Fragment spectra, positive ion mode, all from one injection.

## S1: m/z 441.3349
81.070 41 "C6H9+"; 95.086 82 "C7H11+"; 107.085 53 "C8H11+"; 109.101 60 "C8H13+"; 119.085 40 "C9H11+"; 121.101 53; 123.117 40 "C9H15+"; 133.101 36 "C10H13+"; 135.117 39 "C10H15+"; 147.117 45 "C11H15+"
149.096 100 "C10H13O+"; 149.132 42 "C11H17+"; 161.132 44 "C12H17+"; 175.148 46 "C13H19+"; 177.164 50 "C13H21+"; 187.148 36 "C14H19+"; 189.163 40 "C14H21+"; 201.164 39 "C15H21+"
Level 3: related to the [M+H-2H2O]+ ion of Obeticholic acid, CCC1C(O)C2C3CCC(C(C)CCC(=O)O)C3(C)CCC2C2(C)CCC(O)CC12, with +C3H4O (+56.0262 Da). That gives C29H45O3+. The formula is firmer than the structure. Observed at 5.0 min.

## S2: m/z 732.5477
57.034 8 "C3H5O+"; 59.050 100 "C3H7O+"; 60.053 2; 81.070 2; 95.086 3; 97.101 1; 99.080 4; 101.096 1; 115.075 6 "C6H11O2+"; 117.091 36 "C6H13O2+"
118.094 2; 123.055 1; 151.112 1; 175.133 12 "C9H19O3+"; 233.175 4; 277.215 1; 293.211 3; 447.346 3
C36H74O13, seen as [M+NH4]+; assigned to PPG (12), CC(O)COC(C)COC(C)COC(C)COC(C)COC(C)COC(C)COC(C)COC(C)COC(C)COC(C)COC(C)CO. Class: Organooxygen compounds. Estimated probability 0.95. Observed at 5.0 min.
Possible structures for C36H74O13 [M+NH4]+ (probability): PPG (12), CC(O)COC(C)COC(C)COC(C)COC(C)COC(C)COC(C)COC(C)COC(C)COC(C)COC(C)COC(C)CO 0.95; none of these 0.05

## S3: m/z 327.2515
55.055 29 "C4H7+"; 67.054 41 "C5H7+"; 69.070 30 "C5H9+"; 79.055 31 "C6H7+"; 81.070 53 "C6H9+"; 83.086 37 "C6H11+"; 93.070 39 "C7H9+"; 95.085 49 "C7H11+"; 97.101 33 "C7H13+"; 107.085 39 "C8H11+"
109.101 36 "C8H13+"; 121.101 44; 125.096 100 "C8H13O+"; 133.101 27 "C10H13+"; 135.117 40 "C10H15+"; 277.215 59 "C18H29O2+ (CH6O2 lost)"; 293.210 39; 295.226 33 "C18H31O3+ (CH4O lost)"
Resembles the [M+H-H2O]+ spectrum of FA 18:1;O methyl ester (m/z 295.2632); the precursor differs by +O2. That gives C19H35O4+. Treat the relationship as a lead only. Observed at 5.1 min.

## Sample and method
Organism: Mus musculus
MS platform: Q Exactive
Study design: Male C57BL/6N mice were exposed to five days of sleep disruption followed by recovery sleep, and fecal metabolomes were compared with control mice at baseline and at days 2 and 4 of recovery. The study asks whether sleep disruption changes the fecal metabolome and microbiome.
Material: feces
Method: C18 UHPLC, Q Exactive, positive mode
Strain: C57BL/6N
Study: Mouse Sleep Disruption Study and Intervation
